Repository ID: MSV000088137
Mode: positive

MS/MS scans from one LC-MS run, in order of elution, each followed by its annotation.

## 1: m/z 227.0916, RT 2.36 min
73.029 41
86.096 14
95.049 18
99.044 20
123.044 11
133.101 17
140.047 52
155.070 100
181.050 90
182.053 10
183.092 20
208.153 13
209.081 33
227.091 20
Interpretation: Formula only (level 4): ion C11H15O5+; adduct uncertain.
Peak assignments: 73.029 C3H5O2+; 95.049 C6H7O+; 99.044 C5H7O2+; 123.044 C7H7O2+; 140.047 C7H8O3+•; 155.070 C8H11O3+ (C3H4O2 lost); 181.050 C9H9O4+ (C2H6O lost); 209.081 C11H13O4+ (H2O lost); 227.091 precursor

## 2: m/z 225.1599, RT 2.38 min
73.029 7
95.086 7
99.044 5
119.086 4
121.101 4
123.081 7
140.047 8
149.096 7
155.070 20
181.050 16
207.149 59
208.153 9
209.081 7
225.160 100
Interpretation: Likely formula C12H20N2O2 ([M+H]+, ion C12H21N2O2+).
Peak assignments: 73.029 C3H5O2+; 95.086 C7H11+; 99.044 C5H7O2+; 119.086 C9H11+; 121.101 C9H13+; 123.081 C8H11O+; 149.096 C10H13O+ (C2H8N2O lost); 207.149 C12H19N2O+ (H2O lost); 225.160 precursor

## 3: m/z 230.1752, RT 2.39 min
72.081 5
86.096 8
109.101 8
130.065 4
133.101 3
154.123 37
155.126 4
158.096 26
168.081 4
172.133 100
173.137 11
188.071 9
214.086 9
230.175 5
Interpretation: Likely formula C12H23NO3 ([M+H]+, ion C12H24NO3+).
Peak assignments: 72.081 C4H10N+; 86.096 C5H12N+; 109.101 C8H13+; 154.123 C9H16NO+ (C3H8O2 lost); 172.133 C9H18NO2+ (C3H6O lost); 230.175 precursor

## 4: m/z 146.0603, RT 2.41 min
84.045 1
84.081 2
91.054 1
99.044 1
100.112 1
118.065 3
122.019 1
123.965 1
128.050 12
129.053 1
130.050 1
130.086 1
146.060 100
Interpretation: Composition C9H8NO+; not identified further.
Peak assignments: 91.054 C7H7+ (C2HNO lost); 118.065 C8H8N+ (CO lost); 128.050 C9H6N+ (H2O lost); 146.060 precursor

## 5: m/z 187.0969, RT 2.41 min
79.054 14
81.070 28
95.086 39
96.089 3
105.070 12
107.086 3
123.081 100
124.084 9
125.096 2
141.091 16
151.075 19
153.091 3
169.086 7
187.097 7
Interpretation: Composition C9H15O4+; not identified further.
Peak assignments: 79.054 C6H7+; 81.070 C6H9+; 95.086 C7H11+ (C2H4O4 lost); 105.070 C8H9+ (CH6O4 lost); 123.081 C8H11O+ (CH2O2 + H2O lost); 141.091 C8H13O2+ (CH2O2 lost); 151.075 C9H11O2+ (2 H2O lost); 169.086 C9H13O3+ (H2O lost); 187.097 precursor

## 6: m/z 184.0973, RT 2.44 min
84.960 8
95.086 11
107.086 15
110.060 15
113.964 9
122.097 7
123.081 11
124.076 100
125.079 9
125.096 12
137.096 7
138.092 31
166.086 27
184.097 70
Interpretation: Likely formula C9H13NO3 ([M+H]+, ion C9H14NO3+).
Ranked candidates for C9H13NO3 [M+H]+: 7% CC1(C)OC(=O)C2C(=O)NCCC21; 4% O=C(O)CC12CCCN1C(=O)CC2 (in silico); 89% none of these
Peak assignments: 95.086 C7H11+ (C2H3NO3 lost); 107.086 C8H11+ (CH3NO3 lost); 110.060 C6H8NO+ (C3H6O2 lost); 122.097 C8H12N+ (CH2O3 lost); 123.081 C8H11O+ (CH3NO2 lost); 124.076 C7H10NO+ (C2H4O2 lost); 125.096 C8H13O+ (CHNO2 lost); 138.092 C8H12NO+ (CH2O2 lost); 166.086 C9H12NO2+ (H2O lost); 184.097 precursor

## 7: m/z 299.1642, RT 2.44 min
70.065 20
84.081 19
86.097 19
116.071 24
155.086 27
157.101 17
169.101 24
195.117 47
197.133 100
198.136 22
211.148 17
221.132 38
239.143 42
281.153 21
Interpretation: The ion is best explained as C19H23O3+.
Peak assignments: 155.086 C12H11+; 157.101 C12H13+; 169.101 C13H13+; 195.117 C15H15+; 197.133 C15H17+; 211.148 C16H19+ (C3H4O3 lost); 221.132 C17H17+ (C2H6O3 lost); 239.143 C17H19O+ (C2H4O2 lost); 281.153 C19H21O2+ (H2O lost)

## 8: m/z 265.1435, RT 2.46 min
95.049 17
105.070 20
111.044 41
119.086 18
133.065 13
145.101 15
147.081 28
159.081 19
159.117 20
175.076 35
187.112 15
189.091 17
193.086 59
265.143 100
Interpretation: Formula only (level 4): ion C15H21O4+; adduct uncertain.
Peak assignments: 95.049 C6H7O+; 105.070 C8H9+; 111.044 C6H7O2+; 119.086 C9H11+; 133.065 C9H9O+; 145.101 C11H13+; 147.081 C10H11O+; 159.081 C11H11O+; 159.117 C12H15+; 175.076 C11H11O2+ (C4H10O2 lost); 187.112 C13H15O+ (C2H6O3 lost); 189.091 C12H13O2+ (C3H8O2 lost); 193.086 C11H13O3+ (C4H8O lost); 265.143 precursor

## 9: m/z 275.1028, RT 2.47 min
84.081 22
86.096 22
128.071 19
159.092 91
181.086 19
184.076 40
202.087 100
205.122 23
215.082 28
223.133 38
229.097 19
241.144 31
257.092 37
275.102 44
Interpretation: C14H15N2O4+ fits the precursor and fragments; [M+H]+ of C14H14N2O4. Structure not assigned.
Peak assignments: 84.081 C5H10N+; 128.071 C6H10NO2+; 159.092 C10H11N2+; 181.086 C10H13O3+ (C4H2N2O lost); 184.076 C12H10NO+ (C2H5NO3 lost); 202.087 C12H12NO2+ (C2H3NO2 lost); 215.082 C12H11N2O2+ (C2H4O2 lost); 229.097 C13H13N2O2+ (CH2O2 lost); 257.092 C14H13N2O3+ (H2O lost); 275.102 precursor

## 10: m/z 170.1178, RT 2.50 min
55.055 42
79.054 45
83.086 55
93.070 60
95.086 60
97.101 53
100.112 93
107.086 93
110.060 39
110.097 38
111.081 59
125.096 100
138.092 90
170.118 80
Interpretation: Composition C9H16NO2+; not identified further.
Peak assignments: 55.055 C4H7+; 79.054 C6H7+ (C3H9NO2 lost); 83.086 C6H11+ (C3H5NO2 lost); 93.070 C7H9+ (C2H7NO2 lost); 95.086 C7H11+ (C2H5NO2 lost); 97.101 C7H13+ (C2H3NO2 lost); 100.112 C6H14N+ (C3H2O2 lost); 107.086 C8H11+ (CH5NO2 lost); 110.060 C6H8NO+ (C3H8O lost); 110.097 C7H12N+ (C2H4O2 lost); 111.081 C7H11O+ (C2H5NO lost); 125.096 C8H13O+ (CH3NO lost); 138.092 C8H12NO+ (CH4O lost); 170.118 precursor

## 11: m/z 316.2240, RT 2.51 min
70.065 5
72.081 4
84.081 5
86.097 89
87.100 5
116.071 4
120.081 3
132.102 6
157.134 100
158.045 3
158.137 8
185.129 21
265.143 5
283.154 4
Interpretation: Likely formula C15H29N3O4 ([M+H]+, ion C15H30N3O4+).
Ranked candidates for C15H29N3O4 [M+H]+: 8% Ala-Ile-Ile, CCC(C)C(NC(=O)C(NC(=O)C(C)N)C(C)CC)C(=O)O; 6% Ala-Ile-Leu, CCC(C)C(NC(=O)C(C)N)C(=O)NC(CC(C)C)C(=O)O; 5% Ala-Leu-Ile, CCC(C)C(NC(=O)C(CC(C)C)NC(=O)C(C)N)C(=O)O; 3% Ala-Leu-Leu, CC(C)CC(NC(=O)C(CC(C)C)NC(=O)C(C)N)C(=O)O; 78% none of these
Peak assignments: 70.065 C4H8N+; 72.081 C4H10N+; 84.081 C5H10N+; 86.097 C5H12N+; 132.102 C6H14NO2+; 157.134 C8H17N2O+; 185.129 C9H17N2O2+

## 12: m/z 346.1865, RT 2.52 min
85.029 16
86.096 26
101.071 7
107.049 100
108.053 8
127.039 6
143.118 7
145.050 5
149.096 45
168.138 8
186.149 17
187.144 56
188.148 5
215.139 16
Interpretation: Composition C16H28NO7+; not identified further.
Peak assignments: 85.029 C4H5O2+; 107.049 C7H7O+; 127.039 C6H7O3+; 145.050 C6H9O4+; 149.096 C10H13O+; 168.138 C10H18NO+; 186.149 C10H20NO2+

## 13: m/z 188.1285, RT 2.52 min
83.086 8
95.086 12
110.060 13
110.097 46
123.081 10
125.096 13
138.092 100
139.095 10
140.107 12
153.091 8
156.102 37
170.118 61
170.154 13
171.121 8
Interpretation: Likely formula C9H17NO3 ([M+H]+, ion C9H18NO3+).
Peak assignments: 83.086 C6H11+; 95.086 C7H11+ (C2H7NO3 lost); 110.060 C6H8NO+ (C3H10O2 lost); 110.097 C7H12N+ (C2H6O3 lost); 123.081 C8H11O+ (CH7NO2 lost); 125.096 C8H13O+ (CH5NO2 lost); 138.092 C8H12NO+ (CH6O2 lost); 140.107 C8H14NO+ (CH4O2 lost); 153.091 C9H13O2+ (H2O + NH3 lost); 156.102 C8H14NO2+ (CH4O lost); 170.118 C9H16NO2+ (H2O lost)

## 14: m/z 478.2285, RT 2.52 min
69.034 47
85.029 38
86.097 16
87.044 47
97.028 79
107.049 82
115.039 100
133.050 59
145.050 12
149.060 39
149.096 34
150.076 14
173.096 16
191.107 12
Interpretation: Composition C21H36NO11+; not identified further. Likely class: Fatty Acyls.
Peak assignments: 69.034 C4H5O+; 85.029 C4H5O2+; 87.044 C4H7O2+; 97.028 C5H5O2+; 107.049 C7H7O+; 115.039 C5H7O3+; 133.050 C5H9O4+; 145.050 C6H9O4+; 149.060 C9H9O2+; 149.096 C10H13O+; 150.076 C5H12NO4+; 173.096 C12H13O+; 191.107 C12H15O2+

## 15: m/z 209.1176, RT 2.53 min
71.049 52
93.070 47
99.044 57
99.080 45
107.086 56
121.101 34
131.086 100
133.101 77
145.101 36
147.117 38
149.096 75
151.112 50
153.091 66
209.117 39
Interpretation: Composition C12H17O3+; not identified further.
Peak assignments: 71.049 C4H7O+; 93.070 C7H9+; 99.044 C5H7O2+; 99.080 C6H11O+; 107.086 C8H11+; 121.101 C9H13+ (C3H4O3 lost); 131.086 C10H11+ (C2H6O3 lost); 133.101 C10H13+ (C2H4O3 lost); 145.101 C11H13+ (CH2O2 + H2O lost); 147.117 C11H15+ (CH2O3 lost); 149.096 C10H13O+ (C2H4O2 lost); 151.112 C10H15O+ (C2H2O2 lost); 153.091 C9H13O2+ (C3H4O lost); 209.117 precursor

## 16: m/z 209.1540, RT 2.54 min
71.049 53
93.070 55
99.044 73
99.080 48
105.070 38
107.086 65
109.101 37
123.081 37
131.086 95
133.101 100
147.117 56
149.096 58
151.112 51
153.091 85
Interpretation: Composition C13H21O2+; not identified further.
Peak assignments: 71.049 C4H7O+; 93.070 C7H9+; 99.044 C5H7O2+; 99.080 C6H11O+; 105.070 C8H9+; 107.086 C8H11+; 109.101 C8H13+; 123.081 C8H11O+ (C5H10O lost); 131.086 C10H11+ (C3H10O2 lost); 133.101 C10H13+ (C3H8O2 lost); 147.117 C11H15+ (C2H6O2 lost); 149.096 C10H13O+ (C3H8O lost); 151.112 C10H15O+ (C3H6O lost); 153.091 C9H13O2+ (C4H8 lost)

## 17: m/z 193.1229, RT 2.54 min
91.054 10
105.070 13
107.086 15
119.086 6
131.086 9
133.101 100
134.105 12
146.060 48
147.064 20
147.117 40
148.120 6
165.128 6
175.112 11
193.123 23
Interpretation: Composition C12H17O2+; not identified further.
Peak assignments: 91.054 C7H7+; 105.070 C8H9+ (C4H8O2 lost); 107.086 C8H11+ (C4H6O2 lost); 119.086 C9H11+ (C3H6O2 lost); 131.086 C10H11+ (C2H6O2 lost); 133.101 C10H13+ (C2H4O2 lost); 147.117 C11H15+ (CH2O2 lost); 165.128 C11H17O+ (CO lost); 175.112 C12H15O+ (H2O lost); 193.123 precursor

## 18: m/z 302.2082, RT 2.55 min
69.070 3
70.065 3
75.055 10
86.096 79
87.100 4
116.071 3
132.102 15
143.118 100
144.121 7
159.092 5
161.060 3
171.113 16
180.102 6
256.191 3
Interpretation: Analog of ValylIsoleucine (CCC(C)C(NC(=O)C(N)C(C)C)C(=O)O); mass difference +71.0371, +C3H5NO. 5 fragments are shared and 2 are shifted. Likely C14H27N3O4, observed as [M+H]+. The scaffold is a hypothesis.
Peak assignments: 70.065 C4H8N+; 86.096 C5H12N+; 116.071 C5H10NO2+; 132.102 C6H14NO2+; 143.118 C7H15N2O+

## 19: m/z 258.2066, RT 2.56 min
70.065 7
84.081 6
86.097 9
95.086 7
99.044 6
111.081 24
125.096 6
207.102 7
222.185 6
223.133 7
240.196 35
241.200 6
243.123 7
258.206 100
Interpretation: Likely formula C14H27NO3 ([M+H]+, ion C14H28NO3+).
Ranked candidates for C14H27NO3 [M+H]+: 12% CC1NC(CCCCCCCC(=O)O)CCC1O; 88% none of these
Peak assignments: 70.065 C4H8N+; 84.081 C5H10N+; 86.097 C5H12N+; 95.086 C7H11+; 99.044 C5H7O2+; 111.081 C7H11O+; 125.096 C8H13O+; 222.185 C14H24NO+ (2 H2O lost); 240.196 C14H26NO2+ (H2O lost); 258.206 precursor

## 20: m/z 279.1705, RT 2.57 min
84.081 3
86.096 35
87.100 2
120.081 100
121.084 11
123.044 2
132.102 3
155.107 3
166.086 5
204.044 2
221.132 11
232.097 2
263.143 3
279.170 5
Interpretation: Formula C15H22N2O3, ion [M+H]+. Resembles H-Phe-Leu-OH (CC(C)CC(NC(=O)C(N)Cc1ccccc1)C(=O)O) but not peak for peak; possibly an isomer. Could also be Phenylalanylisoleucine (CCC(C)C(NC(=O)C(N)Cc1ccccc1)C(=O)O). Compound class: Carboxylic acids and derivatives.
Peak assignments: 84.081 C5H10N+; 86.096 C5H12N+; 120.081 C8H10N+; 132.102 C6H14NO2+; 279.170 precursor

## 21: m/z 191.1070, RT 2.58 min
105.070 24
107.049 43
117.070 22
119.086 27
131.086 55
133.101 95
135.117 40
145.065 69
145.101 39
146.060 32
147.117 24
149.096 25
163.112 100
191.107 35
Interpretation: Composition C12H15O2+; not identified further.
Peak assignments: 105.070 C8H9+ (C4H6O2 lost); 107.049 C7H7O+ (C5H8O lost); 117.070 C9H9+ (C3H6O2 lost); 119.086 C9H11+ (C3H4O2 lost); 131.086 C10H11+ (C2H4O2 lost); 133.101 C10H13+ (C2H2O2 lost); 135.117 C10H15+ (C2O2 lost); 145.065 C10H9O+ (C2H6O lost); 145.101 C11H13+ (CH2O2 lost); 147.117 C11H15+ (CO2 lost); 149.096 C10H13O+ (C2H2O lost); 163.112 C11H15O+ (CO lost); 191.107 precursor

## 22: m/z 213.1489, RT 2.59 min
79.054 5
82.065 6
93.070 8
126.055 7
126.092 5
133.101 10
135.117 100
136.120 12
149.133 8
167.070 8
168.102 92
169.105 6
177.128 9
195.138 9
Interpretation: Likely formula C12H20O3 ([M+H]+, ion C12H21O3+).
Ranked candidates for C12H20O3 [M+H]+: 39% cucurbic acid, CCC=CCC1C(O)CCC1CC(=O)O; 61% none of these
Peak assignments: 79.054 C6H7+; 93.070 C7H9+; 133.101 C10H13+ (C2H8O3 lost); 135.117 C10H15+ (C2H6O3 lost); 149.133 C11H17+ (CH2O2 + H2O lost); 177.128 C12H17O+ (2 H2O lost); 195.138 C12H19O2+ (H2O lost)

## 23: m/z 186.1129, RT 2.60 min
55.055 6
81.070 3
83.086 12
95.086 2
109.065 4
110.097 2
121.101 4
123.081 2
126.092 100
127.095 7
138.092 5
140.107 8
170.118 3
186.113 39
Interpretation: Likely formula C9H15NO3 ([M+H]+, ion C9H16NO3+).
Peak assignments: 55.055 C4H7+; 83.086 C6H11+; 126.092 C7H12NO+ (C2H4O2 lost); 138.092 C8H12NO+ (CH4O2 lost); 140.107 C8H14NO+ (CH2O2 lost); 186.113 precursor

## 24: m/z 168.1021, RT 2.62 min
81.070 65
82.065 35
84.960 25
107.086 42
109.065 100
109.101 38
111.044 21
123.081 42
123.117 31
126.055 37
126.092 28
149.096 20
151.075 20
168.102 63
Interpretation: Composition C9H14NO2+; not identified further.
Peak assignments: 81.070 C6H9+ (C3H5NO2 lost); 82.065 C5H8N+ (C4H6O2 lost); 107.086 C8H11+ (CH3NO2 lost); 109.065 C7H9O+ (C2H5NO lost); 109.101 C8H13+ (CHNO2 lost); 111.044 C6H7O2+ (C3H7N lost); 123.081 C8H11O+ (CH3NO lost); 126.055 C6H8NO2+ (C3H6 lost); 126.092 C7H12NO+ (C2H2O lost); 151.075 C9H11O2+ (NH3 lost); 168.102 precursor

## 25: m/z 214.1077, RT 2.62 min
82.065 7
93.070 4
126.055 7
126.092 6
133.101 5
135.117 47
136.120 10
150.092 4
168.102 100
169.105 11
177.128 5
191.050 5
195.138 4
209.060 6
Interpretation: Likely formula C10H15NO4 ([M+H]+, ion C10H16NO4+). Likely class: Carboxylic acids and derivatives.
Ranked candidates for C10H15NO4 [M+H]+: 37% kainic acid, C=C(C)C1CNC(C(=O)O)C1CC(=O)O; 10% CC1(C)OC(=O)CC2C(C(=O)O)NCC21; 53% none of these
Peak assignments: 82.065 C5H8N+; 93.070 C7H9+; 126.055 C6H8NO2+ (C4H8O2 lost); 126.092 C7H12NO+ (C3H4O3 lost); 168.102 C9H14NO2+ (CH2O2 lost)

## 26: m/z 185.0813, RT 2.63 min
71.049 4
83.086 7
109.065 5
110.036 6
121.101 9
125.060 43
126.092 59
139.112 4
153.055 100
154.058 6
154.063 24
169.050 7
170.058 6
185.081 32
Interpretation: Likely formula C9H12O4 ([M+H]+, ion C9H13O4+).
Ranked candidates for C9H12O4 [M+H]+: 20% 2,4,5-trimethoxyphenol, COc1cc(OC)c(OC)cc1O; 8% 3,4,5-Trimethoxyphenol, COc1cc(O)cc(OC)c1OC; 72% none of these
Peak assignments: 71.049 C4H7O+; 83.086 C6H11+; 109.065 C7H9O+ (C2H4O3 lost); 125.060 C7H9O2+ (C2H4O2 lost); 153.055 C8H9O3+ (CH4O lost); 154.063 C8H10O3+•; 169.050 C8H9O4+ (CH4 lost); 185.081 precursor

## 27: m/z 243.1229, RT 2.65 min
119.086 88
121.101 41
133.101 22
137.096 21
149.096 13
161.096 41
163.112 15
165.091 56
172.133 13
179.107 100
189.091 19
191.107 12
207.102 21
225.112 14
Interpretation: Composition C12H19O5+; not identified further.
Peak assignments: 119.086 C9H11+; 121.101 C9H13+; 133.101 C10H13+; 137.096 C9H13O+; 149.096 C10H13O+ (C2H6O4 lost); 161.096 C11H13O+ (CH6O4 lost); 163.112 C11H15O+ (CH4O4 lost); 165.091 C10H13O2+ (C2H6O3 lost); 179.107 C11H15O2+ (CH2O2 + H2O lost); 189.091 C12H13O2+ (3 H2O lost); 207.102 C12H15O3+ (2 H2O lost); 225.112 C12H17O4+ (H2O lost)

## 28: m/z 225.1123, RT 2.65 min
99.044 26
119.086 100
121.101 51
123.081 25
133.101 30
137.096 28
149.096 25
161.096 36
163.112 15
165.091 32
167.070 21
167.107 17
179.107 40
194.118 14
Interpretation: Composition C12H17O4+; not identified further.
Peak assignments: 99.044 C5H7O2+; 119.086 C9H11+; 121.101 C9H13+; 123.081 C8H11O+; 133.101 C10H13+ (C2H4O4 lost); 137.096 C9H13O+ (C3H4O3 lost); 149.096 C10H13O+ (C2H4O3 lost); 161.096 C11H13O+ (CH2O2 + H2O lost); 163.112 C11H15O+ (CH2O3 lost); 165.091 C10H13O2+ (C2H4O2 lost); 167.070 C9H11O3+ (C3H6O lost); 167.107 C10H15O2+ (C2H2O2 lost); 179.107 C11H15O2+ (CH2O2 lost)

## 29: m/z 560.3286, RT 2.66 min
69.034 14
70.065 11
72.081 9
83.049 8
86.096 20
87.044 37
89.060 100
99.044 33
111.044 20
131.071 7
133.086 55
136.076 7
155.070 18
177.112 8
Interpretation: Composition C24H50NO13+; not identified further.
Peak assignments: 69.034 C4H5O+; 83.049 C5H7O+; 87.044 C4H7O2+; 89.060 C4H9O2+; 99.044 C5H7O2+; 111.044 C6H7O2+; 131.071 C6H11O3+; 133.086 C6H13O3+; 155.070 C8H11O3+; 177.112 C8H17O4+

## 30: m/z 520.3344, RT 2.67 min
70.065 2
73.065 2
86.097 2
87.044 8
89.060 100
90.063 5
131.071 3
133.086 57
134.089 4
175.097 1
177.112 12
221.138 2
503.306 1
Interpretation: Putatively undecaethylene glycol (C22H46O12, [M+NH4]+): OCCOCCOCCOCCOCCOCCOCCOCCOCCOCCOCCO Stereochemistry is not determined. Belongs to Organic oxygen compounds > Organooxygen compounds.
Peak assignments: 73.065 C4H9O+; 87.044 C4H7O2+; 89.060 C4H9O2+ (*CCOCCO); 131.071 C6H11O3+; 133.086 C6H13O3+ (*CCOCCOCCO); 175.097 C8H15O4+; 177.112 C8H17O4+ (*CCOCCOCCOCCO); 221.138 C10H21O5+ (*CCOCCOCCOCCOCCO); 503.306 C22H47O12+ (NH3 lost)

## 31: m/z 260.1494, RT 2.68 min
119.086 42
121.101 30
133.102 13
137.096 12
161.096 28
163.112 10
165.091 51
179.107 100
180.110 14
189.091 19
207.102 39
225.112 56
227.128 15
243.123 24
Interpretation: Composition C12H22NO5+; not identified further.
Peak assignments: 119.086 C9H11+; 121.101 C9H13+; 133.102 C10H13+; 137.096 C9H13O+; 161.096 C11H13O+ (CH9NO4 lost); 163.112 C11H15O+ (CH7NO4 lost); 165.091 C10H13O2+ (C2H9NO3 lost); 179.107 C11H15O2+ (CH7NO3 lost); 189.091 C12H13O2+ (H9NO3 lost); 207.102 C12H15O3+ (2 H2O + NH3 lost); 225.112 C12H17O4+ (H2O + NH3 lost); 243.123 C12H19O5+ (NH3 lost)

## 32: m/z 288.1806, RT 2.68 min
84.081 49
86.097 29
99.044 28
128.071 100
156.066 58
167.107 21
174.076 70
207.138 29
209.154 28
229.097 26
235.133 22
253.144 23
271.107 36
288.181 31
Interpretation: Composition C14H26NO5+; not identified further.
Peak assignments: 99.044 C5H7O2+; 156.066 C7H10NO3+; 167.107 C10H15O2+; 174.076 C7H12NO4+; 207.138 C13H19O2+ (CH7NO3 lost); 209.154 C13H21O2+ (CH5NO3 lost); 235.133 C14H19O3+ (2 H2O + NH3 lost); 253.144 C14H21O4+ (H2O + NH3 lost); 288.181 precursor

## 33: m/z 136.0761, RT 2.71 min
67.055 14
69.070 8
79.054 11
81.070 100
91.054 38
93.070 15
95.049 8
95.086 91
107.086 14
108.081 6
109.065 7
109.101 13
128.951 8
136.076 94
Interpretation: Composition C8H10NO+; not identified further.
Peak assignments: 67.055 C5H7+ (C3H3NO lost); 69.070 C5H9+ (C3HNO lost); 79.054 C6H7+ (C2H3NO lost); 81.070 C6H9+ (C2HNO lost); 91.054 C7H7+ (CH3NO lost); 93.070 C7H9+ (HNCO lost); 95.049 C6H7O+ (C2H3N lost); 108.081 C7H10N+ (CO lost); 109.065 C7H9O+ (HCN lost); 136.076 precursor
